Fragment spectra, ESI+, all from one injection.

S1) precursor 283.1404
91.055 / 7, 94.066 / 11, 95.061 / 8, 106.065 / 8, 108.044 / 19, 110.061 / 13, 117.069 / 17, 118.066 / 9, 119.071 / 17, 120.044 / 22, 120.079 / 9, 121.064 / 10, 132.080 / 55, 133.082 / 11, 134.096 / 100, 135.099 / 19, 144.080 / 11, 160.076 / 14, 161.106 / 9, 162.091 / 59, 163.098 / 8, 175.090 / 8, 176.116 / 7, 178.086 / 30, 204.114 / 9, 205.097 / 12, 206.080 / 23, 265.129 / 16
C12H19N4O4+; most likely C12H18N4O4 as [M+H]+. No structure assigned. Estimated probability 0.92. Retention time: 1.8 min.
Peak formulas, by exact mass: 91.055 C7H7+ (loss of C5H12N4O4); 94.066 C6H8N+ (loss of C6H11N3O4); 95.061 C5H7N2+ (loss of C7H12N2O4); 106.065 C7H8N+ (loss of C5H11N3O4); 108.044 C6H6NO+ (loss of C6H13N3O3); 110.061 C6H8NO+ (loss of C6H11N3O3); 117.069 C9H9+ (loss of C3H10N4O4); 118.066 C8H8N+ (loss of C4H11N3O4); 119.071 C5H11O3+ (loss of C7H8N4O); 120.044 C7H6NO+ (loss of C5H13N3O3); 120.079 C8H10N+ (loss of C4H9N3O4); 121.064 C8H9O+ (loss of C4H10N4O3); 132.080 C9H10N+ (loss of C3H9N3O4); 134.096 C9H12N+ (loss of C3H7N3O4); 144.080 C10H10N+ (loss of C2H9N3O4); 160.076 C10H10NO+ (loss of C2H9N3O3); 161.106 C10H13N2+ (loss of C2H6N2O4); 162.091 C10H12NO+ (loss of C2H7N3O3); 163.098 C8H11N4+ (loss of C4H8O4); 178.086 C10H12NO2+ (loss of C2H7N3O2); 204.114 C11H14N3O+ (loss of CH5NO3); 205.097 C11H13N2O2+ (loss of CH6N2O2); 206.080 C11H12NO3+ (loss of CH7N3O); 265.129 C12H17N4O3+ (loss of H2O)

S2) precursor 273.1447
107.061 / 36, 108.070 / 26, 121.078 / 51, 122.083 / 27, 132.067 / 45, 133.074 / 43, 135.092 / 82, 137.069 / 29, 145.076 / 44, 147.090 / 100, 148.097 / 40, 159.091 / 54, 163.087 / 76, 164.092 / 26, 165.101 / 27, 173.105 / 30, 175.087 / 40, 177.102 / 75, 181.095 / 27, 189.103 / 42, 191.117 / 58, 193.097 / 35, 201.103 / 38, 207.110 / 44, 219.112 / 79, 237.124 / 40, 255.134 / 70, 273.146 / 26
C12H21N2O5+; most likely C12H20N2O5 as [M+H]+. No structure assigned. Estimated probability 0.97. Retention time: 2.6 min.
Peak formulas, by exact mass: 107.061 C6H7N2+ (loss of C6H14O5); 132.067 C5H10NO3+ (loss of C7H11NO2); 133.074 C8H9N2+ (loss of C4H12O5); 135.092 C8H11N2+ (loss of C4H10O5); 145.076 C9H9N2+ (loss of C3H12O5); 147.090 C9H11N2+ (loss of C3H10O5); 148.097 C6H14NO3+ (loss of C6H7NO2); 159.091 C10H11N2+ (loss of C2H10O5); 163.087 C9H11N2O+ (loss of C3H10O4); 165.101 C9H13N2O+ (loss of C3H8O4); 175.087 C10H11N2O+ (loss of C2H10O4); 177.102 C10H13N2O+ (loss of C2H8O4); 189.103 C11H13N2O+ (loss of CH8O4); 191.117 C11H15N2O+ (loss of CH6O4); 193.097 C10H13N2O2+ (loss of C2H8O3); 201.103 C12H13N2O+ (loss of H8O4); 219.112 C12H15N2O2+ (loss of 3 H2O); 237.124 C12H17N2O3+ (loss of 2 H2O); 255.134 C12H19N2O4+ (loss of H2O); 273.146 precursor
Structure candidates for C12H20N2O5 [M+H]+, most likely first: 4-[5-(3,4-dihydroxybutyl)pyrazin-2-yl]butane-1,2,3-triol, OCC(O)CCc1cnc(CC(O)C(O)CO)cn1: 18%; other: 82%

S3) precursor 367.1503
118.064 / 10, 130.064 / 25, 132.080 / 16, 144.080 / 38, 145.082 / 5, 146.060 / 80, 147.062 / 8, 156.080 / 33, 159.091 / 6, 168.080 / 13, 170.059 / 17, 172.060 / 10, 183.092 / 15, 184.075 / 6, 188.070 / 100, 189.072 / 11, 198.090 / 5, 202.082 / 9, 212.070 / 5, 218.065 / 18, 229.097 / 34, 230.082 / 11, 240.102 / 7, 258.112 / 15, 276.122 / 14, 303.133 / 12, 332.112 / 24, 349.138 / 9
Level 2: 1-beta-D-Glucopyranosyl-L-tryptophan | C17H22N2O7 | [M+H]+ | NC(Cc1cn(C2OC(CO)C(O)C(O)C2O)c2ccccc12)C(=O)O. Class: Nucleosides, nucleotides, and analogues > Nucleoside and nucleotide analogues. Retention time: 3.8 min.
Peak formulas, by exact mass: 118.064 C8H8N+; 130.064 C9H8N+ indolylmethyl (quinolinium); 132.080 C9H10N+; 144.080 C10H10N+; 146.060 C9H8NO+; 156.080 C11H10N+; 159.091 C10H11N2+ tryptophan immonium; 168.080 C12H10N+ (loss of C5H13NO7); 170.059 C11H8NO+ (loss of C6H15NO6); 172.060 C7H10NO4+ (loss of C10H13NO3); 183.092 C12H11N2+ (loss of C5H12O7); 184.075 C12H10NO+ (loss of C5H13NO6); 188.070 C11H10NO2+ (loss of C6H13NO5); 198.090 C13H12NO+ (loss of C4H11NO6); 218.065 C8H12NO6+ (loss of C9H11NO); 229.097 C13H13N2O2+ (loss of C4H10O5); 230.082 C13H12NO3+ (loss of C4H11NO4); 240.102 C15H14NO2+ (loss of C2H9NO5); 258.112 C15H16NO3+ (loss of C2H7NO4); 276.122 C15H18NO4+ (loss of C2H5NO3); 303.133 C16H19N2O4+ (loss of CH2O2 + H2O); 332.112 C17H18NO6+ (loss of H2O + NH3)

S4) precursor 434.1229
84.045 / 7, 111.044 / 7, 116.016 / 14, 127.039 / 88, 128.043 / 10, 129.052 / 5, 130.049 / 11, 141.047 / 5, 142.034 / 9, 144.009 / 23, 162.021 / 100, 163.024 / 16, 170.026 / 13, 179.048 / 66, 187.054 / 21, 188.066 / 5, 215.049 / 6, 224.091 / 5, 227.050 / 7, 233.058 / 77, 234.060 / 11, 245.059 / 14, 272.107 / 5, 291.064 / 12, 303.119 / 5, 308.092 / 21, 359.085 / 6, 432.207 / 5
C16H24N3O9S+; most likely C16H23N3O9S as [M+H]+. No structure assigned. Estimated probability 0.95. Retention time: 3.6 min.
Peak formulas, by exact mass: 84.045 C4H6NO+; 111.044 C6H7O2+; 116.016 C4H6NOS+; 127.039 C6H7O3+; 130.049 C5H8NO3+; 141.047 C6H9N2S+; 162.021 C5H8NO3S+; 170.026 C7H8NO2S+; 188.066 C6H10N3O4+; 224.091 C11H14NO4+; 291.064 C10H15N2O6S+ (loss of C6H9NO3); 303.119 C12H19N2O7+ (loss of C4H5NO2S)

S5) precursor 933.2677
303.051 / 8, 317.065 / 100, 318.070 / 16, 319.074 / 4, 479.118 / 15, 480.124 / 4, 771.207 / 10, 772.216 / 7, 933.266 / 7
Putatively Petunidin-3-coumaroyl rutinoside-5-glucoside (C43H49O23, [M]+): COc1cc(-c2[o+]c3cc(O)cc(OC4OC(CO)C(O)C(O)C4O)c3cc2OC2OC(COC3OC(C)C(OC(=O)C=Cc4ccc(O)cc4)C(O)C3O)C(O)C(O)C2O)cc(O)c1O Isomers are not excluded. Class: Flavonoids. Retention time: 4.6 min.
Peak formulas, by exact mass: 317.065 C16H13O7+; 479.118 C22H23O12+; 933.266 precursor

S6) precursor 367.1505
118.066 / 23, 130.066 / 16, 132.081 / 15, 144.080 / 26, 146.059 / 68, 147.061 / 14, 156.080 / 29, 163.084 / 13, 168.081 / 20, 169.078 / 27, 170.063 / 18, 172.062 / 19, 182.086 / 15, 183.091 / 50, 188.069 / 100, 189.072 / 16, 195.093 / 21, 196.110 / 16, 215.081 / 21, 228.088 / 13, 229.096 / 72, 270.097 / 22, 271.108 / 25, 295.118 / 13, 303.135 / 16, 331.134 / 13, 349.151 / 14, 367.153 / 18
C17H23N2O7+; most likely C17H22N2O7 as [M+H]+. No structure assigned. Estimated probability 0.95. Retention time: 3.7 min.
Peak formulas, by exact mass: 118.066 C8H8N+; 130.066 C9H8N+; 132.081 C9H10N+; 144.080 C10H10N+; 146.059 C9H8NO+; 156.080 C11H10N+; 168.081 C12H10N+ (loss of C5H13NO7); 172.062 C7H10NO4+ (loss of C10H13NO3); 183.091 C12H11N2+ (loss of C5H12O7); 188.069 C11H10NO2+ (loss of C6H13NO5); 195.093 C13H11N2+ (loss of C4H12O7); 215.081 C12H11N2O2+ (loss of C5H12O5); 228.088 C10H14NO5+ (loss of C7H9NO2); 229.096 C13H13N2O2+ (loss of C4H10O5); 270.097 C12H16NO6+ (loss of C5H7NO); 271.108 C15H15N2O3+ (loss of C2H8O4); 295.118 C15H19O6+ (loss of C2H4N2O); 303.135 C16H19N2O4+ (loss of CH2O2 + H2O); 367.153 precursor
Structure candidates for C17H22N2O7 [M+H]+, most likely first: 1-beta-D-Glucopyranosyl-L-tryptophan, NC(Cc1cn(C2OC(CO)C(O)C(O)C2O)c2ccccc12)C(=O)O: 18%; O=CC(NC(Cc1c[nH]c2ccccc12)C(=O)O)C(O)C(O)C(O)CO (in silico): 4%; other: 78%

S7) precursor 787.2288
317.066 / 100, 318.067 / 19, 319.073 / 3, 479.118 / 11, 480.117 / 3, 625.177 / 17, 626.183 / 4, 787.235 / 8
Ion formula C34H43O21+; adduct and structure open. Likely class: Flavonoids. Estimated probability 1.00. Retention time: 4.0 min.
Peak formulas, by exact mass: 317.066 C16H13O7+; 479.118 C22H23O12+; 625.177 C28H33O16+ (loss of C6H10O5); 787.235 precursor
Structure candidates, most likely first: COc1cc(-c2oc3cc(OC4OC(COC5OC(C)C(O)C(O)C5O)C(O)C(O)C4O)cc(O)c3c(=O)c2OC2OC(CO)C(O)C(O)C2O)ccc1O as [M+H]+: 12%; COc1cc(-c2oc3cc(OC4OC(CO)C(O)C(O)C4O)cc(O)c3c(=O)c2OC2OC(COC3OC(C)C(O)C(O)C3O)C(O)C(O)C2O)ccc1O as [M+H]+: 8%; COc1ccc(-c2oc3cc(OC4OC(CO)C(O)C(O)C4O)cc(O)c3c(=O)c2OC2OC(COC3OC(C)C(O)C(O)C3O)C(O)C(O)C2O)cc1O as [M+H]+: 7%; COc1cc(-c2[o+]c3cc(O)cc(OC4OC(CO)C(O)C(O)C4O)c3cc2OC2OC(COC3OC(C)C(O)C(O)C3O)C(O)C(O)C2O)cc(O)c1O as [M]+: 7%; other: 66%

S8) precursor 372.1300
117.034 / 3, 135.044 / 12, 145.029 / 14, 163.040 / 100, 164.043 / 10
C16H22NO9+; most likely C16H18O9 as [M+NH4]+. No structure assigned. Likely class: Cinnamic acids and derivatives. Estimated probability 1.00. Retention time: 4.3 min.
Peak formulas, by exact mass: 135.044 C8H7O2+; 145.029 C9H5O2+; 163.040 C9H7O3+

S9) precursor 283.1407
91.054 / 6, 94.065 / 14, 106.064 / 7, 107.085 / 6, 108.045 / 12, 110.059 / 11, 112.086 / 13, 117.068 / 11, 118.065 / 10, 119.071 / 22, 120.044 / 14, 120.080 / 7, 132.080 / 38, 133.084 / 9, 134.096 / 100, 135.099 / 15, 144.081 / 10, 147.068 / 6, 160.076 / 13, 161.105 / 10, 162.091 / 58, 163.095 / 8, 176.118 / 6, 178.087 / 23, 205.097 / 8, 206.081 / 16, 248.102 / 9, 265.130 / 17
C12H19N4O4+; most likely C12H18N4O4 as [M+H]+. No structure assigned. Likely class: Carboxylic acids and derivatives. Estimated probability 0.93. Retention time: 1.9 min.
Peak formulas, by exact mass: 91.054 C7H7+ (loss of C5H12N4O4); 94.065 C6H8N+ (loss of C6H11N3O4); 106.064 C7H8N+ (loss of C5H11N3O4); 107.085 C8H11+ (loss of C4H8N4O4); 108.045 C6H6NO+ (loss of C6H13N3O3); 110.059 C6H8NO+ (loss of C6H11N3O3); 112.086 C5H10N3+ (loss of C7H9NO4); 117.068 C9H9+ (loss of C3H10N4O4); 118.065 C8H8N+ (loss of C4H11N3O4); 119.071 C5H11O3+ (loss of C7H8N4O); 120.044 C7H6NO+ (loss of C5H13N3O3); 120.080 C8H10N+ (loss of C4H9N3O4); 132.080 C9H10N+ (loss of C3H9N3O4); 134.096 C9H12N+ (loss of C3H7N3O4); 144.081 C10H10N+ (loss of C2H9N3O4); 160.076 C10H10NO+ (loss of C2H9N3O3); 162.091 C10H12NO+ (loss of C2H7N3O3); 176.118 C10H14N3+ (loss of C2H5NO4); 178.087 C10H12NO2+ (loss of C2H7N3O2); 205.097 C11H13N2O2+ (loss of CH6N2O2); 206.081 C11H12NO3+ (loss of CH7N3O); 248.102 C12H14N3O3+ (loss of H2O + NH3); 265.130 C12H17N4O3+ (loss of H2O)

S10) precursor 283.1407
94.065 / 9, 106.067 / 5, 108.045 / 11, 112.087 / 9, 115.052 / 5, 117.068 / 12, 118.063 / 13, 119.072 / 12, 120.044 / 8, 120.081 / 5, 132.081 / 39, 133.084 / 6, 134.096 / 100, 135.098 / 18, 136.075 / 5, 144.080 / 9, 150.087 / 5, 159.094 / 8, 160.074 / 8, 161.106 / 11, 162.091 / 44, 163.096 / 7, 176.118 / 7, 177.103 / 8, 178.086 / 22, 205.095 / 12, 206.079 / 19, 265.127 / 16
C12H19N4O4+; most likely C12H18N4O4 as [M+H]+. No structure assigned. Likely class: Carboxylic acids and derivatives. Estimated probability 0.93. Retention time: 2.0 min.
Peak formulas, by exact mass: 94.065 C6H8N+ (loss of C6H11N3O4); 108.045 C6H6NO+ (loss of C6H13N3O3); 112.087 C5H10N3+ (loss of C7H9NO4); 117.068 C9H9+ (loss of C3H10N4O4); 118.063 C8H8N+ (loss of C4H11N3O4); 119.072 C5H11O3+ (loss of C7H8N4O); 120.044 C7H6NO+ (loss of C5H13N3O3); 120.081 C8H10N+ (loss of C4H9N3O4); 132.081 C9H10N+ (loss of C3H9N3O4); 134.096 C9H12N+ (loss of C3H7N3O4); 136.075 C8H10NO+ (loss of C4H9N3O3); 144.080 C10H10N+ (loss of C2H9N3O4); 150.087 C4H12N3O3+ (loss of C8H7NO); 161.106 C10H13N2+ (loss of C2H6N2O4); 162.091 C10H12NO+ (loss of C2H7N3O3); 176.118 C10H14N3+ (loss of C2H5NO4); 177.103 C10H13N2O+ (loss of C2H6N2O3); 178.086 C10H12NO2+ (loss of C2H7N3O2); 205.095 C11H13N2O2+ (loss of CH6N2O2); 265.127 C12H17N4O3+ (loss of H2O)

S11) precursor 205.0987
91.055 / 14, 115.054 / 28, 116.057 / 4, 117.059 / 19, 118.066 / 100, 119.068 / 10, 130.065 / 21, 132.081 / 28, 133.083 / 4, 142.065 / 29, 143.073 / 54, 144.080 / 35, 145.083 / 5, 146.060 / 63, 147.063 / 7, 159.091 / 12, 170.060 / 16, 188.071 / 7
[M+H]+ of Tryptophan (C11H12N2O2); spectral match. NC(Cc1c[nH]c2ccccc12)C(=O)O. Class: Indoles and derivatives. Retention time: 3.6 min.
Peak formulas, by exact mass: 91.055 C7H7+ (loss of C4H6N2O2); 115.054 C9H7+ (loss of C2H6N2O2); 118.066 C8H8N+ (loss of C3H5NO2); 130.065 C9H8N+ indolylmethyl (quinolinium); 132.081 C9H10N+ (loss of C2H3NO2); 142.065 C10H8N+ (loss of CH5NO2); 144.080 C10H10N+ (loss of CH3NO2); 146.060 C9H8NO+ (loss of C2H5NO); 159.091 C10H11N2+ tryptophan immonium; 170.060 C11H8NO+ (loss of H2O + NH3); 188.071 C11H10NO2+ (loss of NH3)

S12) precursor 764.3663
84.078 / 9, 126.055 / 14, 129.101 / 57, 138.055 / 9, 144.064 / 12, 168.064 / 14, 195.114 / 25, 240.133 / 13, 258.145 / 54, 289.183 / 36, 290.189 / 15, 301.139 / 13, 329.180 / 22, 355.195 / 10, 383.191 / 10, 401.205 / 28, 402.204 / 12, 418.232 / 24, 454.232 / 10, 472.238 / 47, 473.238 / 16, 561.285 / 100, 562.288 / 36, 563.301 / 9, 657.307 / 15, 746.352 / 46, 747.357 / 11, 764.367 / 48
C31H54N7O15+; most likely C31H53N7O15 as [M+H]+. No structure assigned. Likely class: Polypeptides. Estimated probability 0.98. Retention time: 3.8 min.
Peak formulas, by exact mass: 126.055 C6H8NO2+; 129.101 C6H13N2O+; 138.055 C7H8NO2+; 168.064 C8H10NO3+; 195.114 C10H15N2O2+; 240.133 C11H18N3O3+; 657.307 C28H45N6O12+ (loss of C3H9NO3); 746.352 C31H52N7O14+ (loss of H2O); 764.367 precursor
Structure candidates for C31H53N7O15 [M+H]+, most likely first: CC(=O)NC1C(O)OC(CO)C(O)C1OC(C)C(=O)NC(C)C(=O)NC(CCC(=O)NC(CCCCN)C(=O)NC(C)C(=O)NC(C)C(=O)O)C(=O)O: 51%; other: 49%

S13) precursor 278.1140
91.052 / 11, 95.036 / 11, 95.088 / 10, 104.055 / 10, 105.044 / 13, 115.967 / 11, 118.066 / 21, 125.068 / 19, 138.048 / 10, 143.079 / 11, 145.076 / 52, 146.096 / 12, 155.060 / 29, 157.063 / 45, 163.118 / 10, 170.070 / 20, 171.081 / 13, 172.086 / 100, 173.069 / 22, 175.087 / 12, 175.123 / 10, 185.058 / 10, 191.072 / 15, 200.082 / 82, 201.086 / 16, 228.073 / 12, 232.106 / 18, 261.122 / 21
C13H16N3O4+; most likely C13H15N3O4 as [M+H]+. No structure assigned. Estimated probability 0.83. Retention time: 3.2 min.
Peak formulas, by exact mass: 105.044 C6H5N2+ (loss of C7H11NO4); 118.066 C8H8N+ (loss of C5H8N2O4); 145.076 C9H9N2+ (loss of C4H7NO4); 146.096 C10H12N+ (loss of C3H4N2O4); 155.060 C10H7N2+ (loss of C3H9NO4); 170.070 C10H8N3+ (loss of C3H8O4); 171.081 C12H11O+ (loss of CH5N3O3); 172.086 C10H10N3+ (loss of C3H6O4); 173.069 C10H9N2O+ (loss of C3H7NO3); 175.087 C10H11N2O+ (loss of C3H5NO3); 175.123 C11H15N2+ (loss of C2HNO4); 191.072 C11H11O3+ (loss of C2H5N3O); 200.082 C11H10N3O+ (loss of C2H6O3); 232.106 C12H14N3O2+ (loss of CH2O2)

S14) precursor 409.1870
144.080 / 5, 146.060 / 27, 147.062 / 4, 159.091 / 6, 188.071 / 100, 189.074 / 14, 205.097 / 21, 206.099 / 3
Ion formula C22H25N4O4+; adduct and structure open. Likely class: Indoles and derivatives. Estimated probability 0.99. Retention time: 3.6 min.
Peak formulas, by exact mass: 144.080 C10H10N+; 146.060 C9H8NO+; 159.091 C10H11N2+; 188.071 C11H10NO2+; 205.097 C11H13N2O2+
Structure candidates for C11H12N2O2 [2M+H]+, most likely first: Tryptophan, NC(Cc1c[nH]c2ccccc12)C(=O)O: 30%; other: 70%

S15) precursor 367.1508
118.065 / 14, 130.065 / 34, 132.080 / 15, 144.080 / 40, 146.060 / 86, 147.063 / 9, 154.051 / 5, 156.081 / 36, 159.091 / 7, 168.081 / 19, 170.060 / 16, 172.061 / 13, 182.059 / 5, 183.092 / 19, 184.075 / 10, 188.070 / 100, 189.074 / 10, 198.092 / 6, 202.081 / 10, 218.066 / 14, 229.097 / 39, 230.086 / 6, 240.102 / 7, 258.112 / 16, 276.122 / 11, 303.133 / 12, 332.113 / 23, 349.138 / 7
[M+H]+ of 1-beta-D-Glucopyranosyl-L-tryptophan (C17H22N2O7); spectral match. NC(Cc1cn(C2OC(CO)C(O)C(O)C2O)c2ccccc12)C(=O)O. (Nucleosides, nucleotides, and analogues / Nucleoside and nucleotide analogues). Retention time: 3.8 min.
Peak formulas, by exact mass: 118.065 C8H8N+; 130.065 C9H8N+ indolylmethyl (quinolinium); 132.080 C9H10N+; 144.080 C10H10N+; 146.060 C9H8NO+; 154.051 C7H8NO3+; 156.081 C11H10N+; 159.091 C10H11N2+ tryptophan immonium; 168.081 C12H10N+ (loss of C5H13NO7); 170.060 C11H8NO+ (loss of C6H15NO6); 172.061 C7H10NO4+ (loss of C10H13NO3); 182.059 C12H8NO+ (loss of C5H15NO6); 183.092 C12H11N2+ (loss of C5H12O7); 184.075 C12H10NO+ (loss of C5H13NO6); 188.070 C11H10NO2+ (loss of C6H13NO5); 198.092 C13H12NO+ (loss of C4H11NO6); 218.066 C8H12NO6+ (loss of C9H11NO); 229.097 C13H13N2O2+ (loss of C4H10O5); 240.102 C15H14NO2+ (loss of C2H9NO5); 258.112 C15H16NO3+ (loss of C2H7NO4); 276.122 C15H18NO4+ (loss of C2H5NO3); 303.133 C16H19N2O4+ (loss of CH2O2 + H2O); 332.113 C17H18NO6+ (loss of H2O + NH3)

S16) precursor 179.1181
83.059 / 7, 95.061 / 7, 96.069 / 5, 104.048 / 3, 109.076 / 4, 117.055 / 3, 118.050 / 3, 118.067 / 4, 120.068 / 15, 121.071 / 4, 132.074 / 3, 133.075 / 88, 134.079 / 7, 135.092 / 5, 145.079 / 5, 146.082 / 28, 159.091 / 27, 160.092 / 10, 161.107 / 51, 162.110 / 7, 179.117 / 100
Ion formula C10H15N2O+; adduct and structure open. Estimated probability 0.99. Retention time: 1.6 min.
Peak formulas, by exact mass: 83.059 C4H7N2+ (loss of C6H8O); 95.061 C5H7N2+ (loss of C5H8O); 109.076 C6H9N2+ (loss of C4H6O); 133.075 C8H9N2+ (loss of C2H6O); 135.092 C8H11N2+ (loss of C2H4O); 161.107 C10H13N2+ (loss of H2O); 179.117 precursor

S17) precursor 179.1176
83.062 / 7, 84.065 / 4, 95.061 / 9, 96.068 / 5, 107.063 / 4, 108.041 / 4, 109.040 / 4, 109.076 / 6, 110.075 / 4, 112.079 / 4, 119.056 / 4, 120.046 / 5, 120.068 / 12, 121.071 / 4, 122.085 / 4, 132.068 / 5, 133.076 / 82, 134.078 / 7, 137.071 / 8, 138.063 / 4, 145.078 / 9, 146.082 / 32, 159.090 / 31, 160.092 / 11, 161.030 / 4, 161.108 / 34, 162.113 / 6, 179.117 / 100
Ion formula C10H15N2O+; adduct and structure open. Estimated probability 0.99. Retention time: 1.5 min.
Peak formulas, by exact mass: 95.061 C5H7N2+ (loss of C5H8O); 109.040 C5H5N2O+ (loss of C5H10); 109.076 C6H9N2+ (loss of C4H6O); 133.076 C8H9N2+ (loss of C2H6O); 137.071 C7H9N2O+ (loss of C3H6); 161.108 C10H13N2+ (loss of H2O); 179.117 precursor

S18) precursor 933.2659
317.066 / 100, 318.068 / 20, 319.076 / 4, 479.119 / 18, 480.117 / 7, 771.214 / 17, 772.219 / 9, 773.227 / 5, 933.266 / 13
Tentative: Petunidin-3-coumaroyl rutinoside-5-glucoside (C43H49O23, [M]+), COc1cc(-c2[o+]c3cc(O)cc(OC4OC(CO)C(O)C(O)C4O)c3cc2OC2OC(COC3OC(C)C(OC(=O)C=Cc4ccc(O)cc4)C(O)C3O)C(O)C(O)C2O)cc(O)c1O, or a close isomer. Compound class: Phenylpropanoids and polyketides > Flavonoids. Retention time: 4.5 min.
Peak formulas, by exact mass: 317.066 C16H13O7+; 771.214 C37H39O18+ (loss of C6H10O5); 933.266 precursor

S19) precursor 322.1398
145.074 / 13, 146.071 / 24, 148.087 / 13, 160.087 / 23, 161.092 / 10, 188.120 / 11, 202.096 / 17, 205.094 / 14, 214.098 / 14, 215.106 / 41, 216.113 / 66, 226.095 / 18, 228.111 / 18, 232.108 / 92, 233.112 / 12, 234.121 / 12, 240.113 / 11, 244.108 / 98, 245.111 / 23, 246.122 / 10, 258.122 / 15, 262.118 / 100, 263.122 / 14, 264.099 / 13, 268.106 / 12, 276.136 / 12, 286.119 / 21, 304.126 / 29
C15H20N3O5+; most likely C15H19N3O5 as [M+H]+. No structure assigned. Estimated probability 0.97. Retention time: 3.8 min.
Peak formulas, by exact mass: 145.074 C9H9N2+ (loss of C6H11NO5); 146.071 C8H8N3+ (loss of C7H12O5); 148.087 C8H10N3+ (loss of C7H10O5); 160.087 C9H10N3+ (loss of C6H10O5); 202.096 C11H12N3O+ (loss of C4H8O4); 215.106 C14H15O2+ (loss of CH5N3O3); 216.113 C12H14N3O+ (loss of C3H6O4); 226.095 C13H12N3O+ (loss of C2H8O4); 232.108 C12H14N3O2+ (loss of C3H6O3); 240.113 C14H14N3O+ (loss of CH6O4); 244.108 C13H14N3O2+ (loss of C2H6O3); 246.122 C13H16N3O2+ (loss of C2H4O3); 258.122 C14H16N3O2+ (loss of CH2O2 + H2O); 262.118 C13H16N3O3+ (loss of C2H4O2); 264.099 C12H14N3O4+ (loss of C3H6O); 268.106 C15H14N3O2+ (loss of 3 H2O); 276.136 C14H18N3O3+ (loss of CH2O2); 286.119 C15H16N3O3+ (loss of 2 H2O); 304.126 C15H18N3O4+ (loss of H2O)

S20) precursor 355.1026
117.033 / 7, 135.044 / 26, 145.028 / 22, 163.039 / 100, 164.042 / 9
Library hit: Chlorogenic Acid; C16H18O9; [M+H]+; O=C(C=Cc1ccc(O)c(O)c1)OC1CC(O)(C(=O)O)CC(O)C1O. Ambiguous: Cryptochlorogenic acid (O=C(C=Cc1ccc(O)c(O)c1)OC1C(O)CC(O)(C(=O)O)CC1O) fits too. Class: Organooxygen compounds. Retention time: 4.0 min.
Peak formulas, by exact mass: 117.033 C8H5O+; 135.044 C8H7O2+; 145.028 C9H5O2+; 163.039 C9H7O3+ (loss of C7H12O6)

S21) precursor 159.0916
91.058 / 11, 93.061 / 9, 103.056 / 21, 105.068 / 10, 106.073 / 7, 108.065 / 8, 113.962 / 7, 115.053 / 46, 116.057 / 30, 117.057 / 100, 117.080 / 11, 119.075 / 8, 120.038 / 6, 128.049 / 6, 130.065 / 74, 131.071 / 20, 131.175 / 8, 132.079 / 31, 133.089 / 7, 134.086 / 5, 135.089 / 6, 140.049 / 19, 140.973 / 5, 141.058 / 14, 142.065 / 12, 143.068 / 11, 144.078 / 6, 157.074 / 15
C10H11N2+; most likely C10H10N2 as [M+H]+. No structure assigned. Likely class: Indoles and derivatives. Estimated probability 0.90. Retention time: 3.7 min.
Peak formulas, by exact mass: 103.056 C8H7+ (loss of C2H4N2); 105.068 C8H9+ (loss of C2H2N2); 115.053 C9H7+ (loss of CH4N2); 128.049 C9H6N+ (loss of CH5N); 130.065 C9H8N+ (loss of CH3N); 132.079 C9H10N+ (loss of HCN); 142.065 C10H8N+ (loss of NH3)
Structure candidates for C10H10N2 [M+H]+, most likely first: 1,2,3,4-tetrahydropyrrolo[2,3-b]indole, c1ccc2c3c([nH]c2c1)NCC3: 39%; 3-(aziridin-2-yl)-1H-indole, c1ccc2c(C3CN3)c[nH]c2c1: 10%; 2-(1H-indol-3-yl)ethanimine, N=CCc1c[nH]c2ccccc12: 6%; other: 45%

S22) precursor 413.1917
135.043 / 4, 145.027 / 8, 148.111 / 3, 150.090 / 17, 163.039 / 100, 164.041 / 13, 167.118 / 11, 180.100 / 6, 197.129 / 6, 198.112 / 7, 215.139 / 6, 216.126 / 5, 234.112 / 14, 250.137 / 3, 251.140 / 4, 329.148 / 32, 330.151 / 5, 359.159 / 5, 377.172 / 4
C19H29N2O8+; most likely C19H28N2O8 as [M+H]+. No structure assigned. Likely class: Cinnamic acids and derivatives. Estimated probability 0.95. Retention time: 3.9 min.
Peak formulas, by exact mass: 145.027 C9H5O2+; 150.090 C9H12NO+; 163.039 C9H7O3+; 167.118 C9H15N2O+; 180.100 C10H14NO2+; 197.129 C10H17N2O2+; 198.112 C10H16NO3+; 215.139 C10H19N2O3+ (loss of C9H10O5); 234.112 C13H16NO3+ (loss of C6H13NO5); 251.140 C13H19N2O3+ (loss of C6H10O5); 329.148 C18H21N2O4+ (loss of CH8O4); 359.159 C19H23N2O5+ (loss of 3 H2O)
Structure candidates for C19H28N2O8 [M+H]+, most likely first: O=C(C=Cc1ccc(O)c(O)c1)NCCCCNCC(=O)C(O)C(O)C(O)CO (in silico): 18%; other: 82%

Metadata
Source: Solanum tuberosum
Mass spectrometer: maXis Impact
Sample metadata: method: C18 reversed-phase, positive polarity, maXis Impact; strain: All Blue; material: potato tuber; treatment: Fries; flesh color: Purple
Study: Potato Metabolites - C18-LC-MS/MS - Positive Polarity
